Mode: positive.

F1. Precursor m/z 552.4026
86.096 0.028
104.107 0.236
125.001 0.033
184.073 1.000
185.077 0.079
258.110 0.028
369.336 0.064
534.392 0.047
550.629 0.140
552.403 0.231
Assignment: Lipid: LPC 20:0 (C28H58NO7P, [M+H]+). tR 501 s.
Annotated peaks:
  104.107 C5H14NO+
  184.073 C5H15NO4P+
  369.336 C23H45O3+
  534.392 C28H57NO6P+ (H2O lost)
  552.403 precursor

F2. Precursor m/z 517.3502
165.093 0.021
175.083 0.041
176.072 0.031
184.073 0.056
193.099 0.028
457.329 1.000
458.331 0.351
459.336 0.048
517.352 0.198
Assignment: Ion C29H50NaO6+, likely [M+Na]+ of C29H50O6; structure open. Confidence 0.97. tR 590 s.
Annotated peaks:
  457.329 C27H46NaO4+ (C2H4O2 lost)
  517.352 precursor

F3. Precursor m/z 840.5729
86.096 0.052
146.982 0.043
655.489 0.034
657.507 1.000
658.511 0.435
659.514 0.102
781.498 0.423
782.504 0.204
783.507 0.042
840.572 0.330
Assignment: Ion C44H84NNaO10P+, likely [M+Na]+ of C44H84NO10P; structure open. Confidence 0.91. tR 550 s.
Annotated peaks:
  86.096 C5H12N+
  146.982 C2H5NaO4P+
  781.498 C41H75NaO10P+ (C3H9N lost)
  840.572 precursor

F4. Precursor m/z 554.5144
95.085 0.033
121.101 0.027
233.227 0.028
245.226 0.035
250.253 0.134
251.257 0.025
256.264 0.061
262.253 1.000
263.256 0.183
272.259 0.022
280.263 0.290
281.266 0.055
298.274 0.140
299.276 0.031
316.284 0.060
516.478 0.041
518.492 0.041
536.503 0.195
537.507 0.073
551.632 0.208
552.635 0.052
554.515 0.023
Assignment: Composition C34H68NO4+; not identified further. Confidence 1.00. tR 647 s.
Annotated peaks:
  250.253 C17H32N+
  256.264 C16H34NO+
  262.253 C18H32N+
  280.263 C18H34NO+
  298.274 C18H36NO2+
  316.284 C18H38NO3+
  518.492 C34H64NO2+ (2 H2O lost)
  536.503 C34H66NO3+ (H2O lost)
  554.515 precursor

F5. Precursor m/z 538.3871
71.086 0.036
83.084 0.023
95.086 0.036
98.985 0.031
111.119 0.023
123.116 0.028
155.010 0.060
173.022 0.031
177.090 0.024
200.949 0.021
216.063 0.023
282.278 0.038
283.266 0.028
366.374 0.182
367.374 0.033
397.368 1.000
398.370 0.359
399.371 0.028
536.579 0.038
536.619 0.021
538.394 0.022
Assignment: Level 3: LPE 22:0 | C27H56NO7P | [M+H]+. tR 537 s.
Annotated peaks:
  155.010 C3H8O5P+
  366.374 C24H48NO+
  397.368 C25H49O3+

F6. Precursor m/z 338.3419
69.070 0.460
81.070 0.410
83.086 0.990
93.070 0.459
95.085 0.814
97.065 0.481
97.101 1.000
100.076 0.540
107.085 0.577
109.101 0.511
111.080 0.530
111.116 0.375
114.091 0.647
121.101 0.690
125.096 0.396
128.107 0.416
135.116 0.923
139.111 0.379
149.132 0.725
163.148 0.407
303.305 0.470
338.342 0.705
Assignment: Composition C22H44NO+; not identified further. Likely class: Fatty Acyls. Confidence 1.00. tR 591 s.
Annotated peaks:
  69.070 C5H9+
  81.070 C6H9+
  83.086 C6H11+
  93.070 C7H9+
  95.085 C7H11+
  97.065 C6H9O+
  97.101 C7H13+
  100.076 C5H10NO+
  107.085 C8H11+
  109.101 C8H13+
  111.080 C7H11O+
  111.116 C8H15+
  114.091 C6H12NO+
  121.101 C9H13+
  125.096 C8H13O+
  128.107 C7H14NO+
  135.116 C10H15+
  139.111 C9H15O+
  149.132 C11H17+
  163.148 C12H19+
  303.305 C22H39+ (H2O + NH3 lost)
  338.342 precursor

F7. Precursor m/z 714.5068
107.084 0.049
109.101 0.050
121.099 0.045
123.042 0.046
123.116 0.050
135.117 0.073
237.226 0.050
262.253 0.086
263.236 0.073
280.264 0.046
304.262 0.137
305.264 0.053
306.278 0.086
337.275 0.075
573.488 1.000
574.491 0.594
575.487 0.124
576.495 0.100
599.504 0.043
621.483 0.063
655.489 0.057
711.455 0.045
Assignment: Level 3: PE 34:3 | C39H72NO8P | [M+H]+. tR 648 s.
Annotated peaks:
  109.101 C8H13+
  123.116 C9H15+
  135.117 C10H15+
  262.253 C18H32N+
  263.236 C18H31O+
  280.264 C18H34NO+
  573.488 C37H65O4+
  621.483 C34H70O7P+ (C5H3NO lost)

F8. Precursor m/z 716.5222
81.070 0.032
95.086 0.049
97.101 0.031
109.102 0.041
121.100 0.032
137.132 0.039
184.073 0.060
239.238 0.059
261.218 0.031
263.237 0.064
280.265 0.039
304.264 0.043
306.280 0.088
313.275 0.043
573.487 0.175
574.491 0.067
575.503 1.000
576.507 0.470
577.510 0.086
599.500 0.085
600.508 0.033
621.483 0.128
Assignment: Composition C39H75NO8P+; not identified further. Confidence 1.00. tR 572 s.
Annotated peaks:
  95.086 C7H11+
  109.102 C8H13+
  184.073 C5H15NO4P+
  263.237 C18H31O+
  304.264 C20H34NO+
  573.487 C37H65O4+
  575.503 C37H67O4+
  621.483 C34H70O7P+ (C5H5NO lost)

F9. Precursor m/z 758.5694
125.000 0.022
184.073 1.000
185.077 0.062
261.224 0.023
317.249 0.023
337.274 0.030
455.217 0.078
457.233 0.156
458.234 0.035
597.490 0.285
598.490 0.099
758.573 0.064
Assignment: Lipid: PC 34:2 (C42H80NO8P, [M+H]+). tR 553 s.
Annotated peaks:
  184.073 C5H15NO4P+
  758.573 precursor

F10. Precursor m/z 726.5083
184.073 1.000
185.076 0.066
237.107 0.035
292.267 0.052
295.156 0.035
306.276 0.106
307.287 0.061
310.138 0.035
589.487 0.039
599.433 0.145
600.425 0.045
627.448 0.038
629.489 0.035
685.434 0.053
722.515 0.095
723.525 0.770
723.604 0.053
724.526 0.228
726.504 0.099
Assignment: phosphatidylcholine; PC 32:4; C40H72NO8P; [M+H]+. Sum composition; the individual chains are not resolved. tR 587 s.
Annotated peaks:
  184.073 C5H15NO4P+
  726.504 precursor

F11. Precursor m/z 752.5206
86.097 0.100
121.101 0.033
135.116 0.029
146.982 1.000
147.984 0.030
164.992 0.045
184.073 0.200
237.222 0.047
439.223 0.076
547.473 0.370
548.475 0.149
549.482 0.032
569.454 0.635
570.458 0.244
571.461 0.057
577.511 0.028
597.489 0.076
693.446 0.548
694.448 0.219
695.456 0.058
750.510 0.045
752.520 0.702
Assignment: Ion C40H76NNaO8P+, likely [M+Na]+ of C40H76NO8P; structure open. Confidence 0.93. tR 550 s.
Annotated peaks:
  86.097 C5H12N+
  146.982 C2H5NaO4P+
  164.992 C2H7NaO5P+
  237.222 C16H29O+
  547.473 C35H63O4+
  597.489 C39H65O4+
  693.446 C37H67NaO8P+ (C3H9N lost)
  752.520 precursor

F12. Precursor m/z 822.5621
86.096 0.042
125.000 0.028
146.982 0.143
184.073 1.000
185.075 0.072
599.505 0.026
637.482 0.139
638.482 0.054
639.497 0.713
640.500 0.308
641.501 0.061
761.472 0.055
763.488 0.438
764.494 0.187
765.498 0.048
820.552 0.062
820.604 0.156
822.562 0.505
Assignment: Composition C44H82NNaO9P+; not identified further. Confidence 0.93. tR 588 s.
Annotated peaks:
  86.096 C5H12N+
  146.982 C2H5NaO4P+
  637.482 C41H65O5+
  763.488 C41H73NaO9P+ (C3H9N lost)
  822.562 precursor

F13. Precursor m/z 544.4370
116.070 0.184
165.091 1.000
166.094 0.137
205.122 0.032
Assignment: Composition C34H58NO4+; not identified further. Confidence 0.95. tR 583 s.
Annotated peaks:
  116.070 C5H10NO2+
  165.091 C10H13O2+

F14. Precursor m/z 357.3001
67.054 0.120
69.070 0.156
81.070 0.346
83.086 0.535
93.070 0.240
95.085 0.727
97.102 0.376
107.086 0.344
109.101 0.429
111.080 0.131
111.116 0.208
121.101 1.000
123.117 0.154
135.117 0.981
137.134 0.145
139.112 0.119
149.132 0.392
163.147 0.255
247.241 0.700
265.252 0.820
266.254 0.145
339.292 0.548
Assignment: MG 18:1, C21H40O4, [M+H]+ (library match). The chain is known only by its carbons and double bonds. tR 523 s.
Annotated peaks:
  81.070 C6H9+
  83.086 C6H11+
  93.070 C7H9+
  95.085 C7H11+
  97.102 C7H13+
  107.086 C8H11+
  109.101 C8H13+
  111.080 C7H11O+
  111.116 C8H15+
  121.101 C9H13+
  123.117 C9H15+
  135.117 C10H15+
  139.112 C9H15O+
  149.132 C11H17+
  163.147 C12H19+
  265.252 C18H33O+ (C3H8O3 lost)

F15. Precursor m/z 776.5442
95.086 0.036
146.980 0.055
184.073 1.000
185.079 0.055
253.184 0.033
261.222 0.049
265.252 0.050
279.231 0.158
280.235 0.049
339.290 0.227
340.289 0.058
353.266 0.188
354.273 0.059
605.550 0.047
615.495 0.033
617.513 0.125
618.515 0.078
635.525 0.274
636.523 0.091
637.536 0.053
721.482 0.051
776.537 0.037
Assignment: Composition C41H79NO10P+; not identified further. Likely class: Glycerophospholipids. Confidence 0.99. tR 544 s.
Annotated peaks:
  184.073 C5H15NO4P+
  261.222 C18H29O+
  265.252 C18H33O+
  279.231 C18H31O2+
  339.290 C21H39O3+
  605.550 C39H73O4+
  617.513 C39H69O5+
  635.525 C39H71O6+
  776.537 precursor

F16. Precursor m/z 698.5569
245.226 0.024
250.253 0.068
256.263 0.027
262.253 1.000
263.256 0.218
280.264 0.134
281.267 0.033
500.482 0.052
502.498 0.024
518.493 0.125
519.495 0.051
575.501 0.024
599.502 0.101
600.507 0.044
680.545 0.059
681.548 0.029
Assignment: Ion C40H76NO8+, likely [M+H]+ of C40H75NO8; structure open. Likely class: Sphingolipids. Confidence 0.98. tR 616 s.
Annotated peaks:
  250.253 C17H32N+
  262.253 C18H32N+
  280.264 C18H34NO+
  500.482 C34H62NO+
  518.493 C34H64NO2+
  599.502 C39H67O4+ (CH9NO4 lost)
  680.545 C40H74NO7+ (H2O lost)

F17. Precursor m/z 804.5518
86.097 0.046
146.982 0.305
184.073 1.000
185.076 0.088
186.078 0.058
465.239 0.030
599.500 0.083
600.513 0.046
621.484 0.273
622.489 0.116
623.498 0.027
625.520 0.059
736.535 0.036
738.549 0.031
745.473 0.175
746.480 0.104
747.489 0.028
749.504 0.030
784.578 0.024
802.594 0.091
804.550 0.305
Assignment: Composition C44H80NNaO8P+; not identified further. Confidence 0.98. tR 612 s.
Annotated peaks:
  86.097 C5H12N+
  146.982 C2H5NaO4P+
  599.500 C37H68NaO4+
  625.520 C41H69O4+
  804.550 precursor

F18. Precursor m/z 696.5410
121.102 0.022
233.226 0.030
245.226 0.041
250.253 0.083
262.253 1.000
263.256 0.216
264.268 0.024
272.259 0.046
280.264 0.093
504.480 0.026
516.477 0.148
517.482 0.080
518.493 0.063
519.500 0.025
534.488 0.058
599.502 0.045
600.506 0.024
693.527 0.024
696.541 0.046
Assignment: Ion C40H74NO8+, likely [M+H]+ of C40H73NO8; structure open. Confidence 0.99. tR 601 s.
Annotated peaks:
  245.226 C18H29+
  250.253 C17H32N+
  262.253 C18H32N+
  272.259 C16H34NO2+
  280.264 C18H34NO+
  516.477 C34H62NO2+
  517.482 C31H65O5+
  518.493 C34H64NO2+
  534.488 C34H64NO3+
  599.502 C39H67O4+ (CH7NO4 lost)
  696.541 precursor

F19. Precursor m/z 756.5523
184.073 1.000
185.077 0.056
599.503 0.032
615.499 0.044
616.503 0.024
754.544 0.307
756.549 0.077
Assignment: phosphatidylcholine; PC 34:3; C42H78NO8P; [M+H]+. tR 582 s.
Annotated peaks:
  184.073 C5H15NO4P+
  615.499 C39H67O5+

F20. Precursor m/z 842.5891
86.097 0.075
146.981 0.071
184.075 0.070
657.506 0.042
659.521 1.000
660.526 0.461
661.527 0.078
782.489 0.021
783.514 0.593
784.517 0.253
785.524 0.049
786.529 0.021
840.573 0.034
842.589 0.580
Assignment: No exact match. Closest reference: PC 36:2 ([M+Na]+ 808.5827), shifted by +34.0055 (+H2O2). (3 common, 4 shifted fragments) That gives C44H86NO10P ([M+Na]+). The formula is firmer than the structure. tR 577 s.
Annotated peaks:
  86.097 C5H12N+
  146.981 C2H5NaO4P+
  659.521 C39H72NaO6+
  783.514 C41H77NaO10P+ (C3H9N lost)
  842.589 precursor

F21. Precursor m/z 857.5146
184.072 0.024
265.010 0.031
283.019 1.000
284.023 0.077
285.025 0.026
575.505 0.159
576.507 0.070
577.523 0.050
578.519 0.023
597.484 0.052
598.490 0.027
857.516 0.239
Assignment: Ion C43H79NaO13P+, likely [M+Na]+ of C43H79O13P; structure open. Likely class: Glycerophospholipids. Confidence 0.97. tR 500 s.
Annotated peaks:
  283.019 C6H13NaO9P+
  575.505 C37H67O4+
  857.516 precursor

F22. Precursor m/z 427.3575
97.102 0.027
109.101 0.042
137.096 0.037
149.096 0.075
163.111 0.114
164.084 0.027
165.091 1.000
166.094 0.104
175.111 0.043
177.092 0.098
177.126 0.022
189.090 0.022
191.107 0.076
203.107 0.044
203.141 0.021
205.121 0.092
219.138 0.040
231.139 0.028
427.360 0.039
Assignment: Composition C29H47O2+; not identified further. Confidence 0.94. tR 616 s.
Annotated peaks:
  109.101 C8H13+
  149.096 C10H13O+
  163.111 C11H15O+
  165.091 C10H13O2+
  175.111 C12H15O+
  191.107 C12H15O2+
  203.107 C13H15O2+
  219.138 C14H19O2+
  427.360 precursor
Chance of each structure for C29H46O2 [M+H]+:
  0.48 CC(C)=CCCC(C)=CCCC(C)CCCC1(C)CCc2c(C)c(O)c(C)c(C)c2O1
  0.52 not listed

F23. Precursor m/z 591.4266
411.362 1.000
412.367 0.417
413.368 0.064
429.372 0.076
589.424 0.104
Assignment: Ion C35H59O7+, likely [M+H]+ of C35H58O7; structure open. Confidence 0.95. tR 515 s.
Annotated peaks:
  411.362 C29H47O+
  429.372 C29H49O2+
Chance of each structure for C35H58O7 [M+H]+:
  0.47 CCC(CCC(C)C1CCC2C3C(=O)C=C4CC(OC5OC(CO)C(O)C(O)C5O)CCC4(C)C3CCC12C)C(C)C
  0.53 not listed

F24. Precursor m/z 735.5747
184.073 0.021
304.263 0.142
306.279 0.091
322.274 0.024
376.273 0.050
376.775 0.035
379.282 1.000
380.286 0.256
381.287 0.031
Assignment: Composition C42H80NaO8+; not identified further. Confidence 0.95. tR 524 s.
Annotated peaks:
  379.282 C21H40NaO4+

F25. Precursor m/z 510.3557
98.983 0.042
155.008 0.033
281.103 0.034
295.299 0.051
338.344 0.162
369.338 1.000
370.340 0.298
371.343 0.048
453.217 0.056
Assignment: Level 3: LPE 20:0 | C25H52NO7P | [M+H]+. tR 497 s.
Annotated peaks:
  98.983 H4O4P+
  295.299 C20H39O+

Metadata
Source given for the study: food metagenome
Mass spectrometer: maXis
Preparation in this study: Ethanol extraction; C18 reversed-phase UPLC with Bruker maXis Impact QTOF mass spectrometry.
Extract: ethanol
Material: food
Method: C18 RP-UPLC, Bruker maXis Impact QTOF
Data set: ONR - Human Diet - QTOF
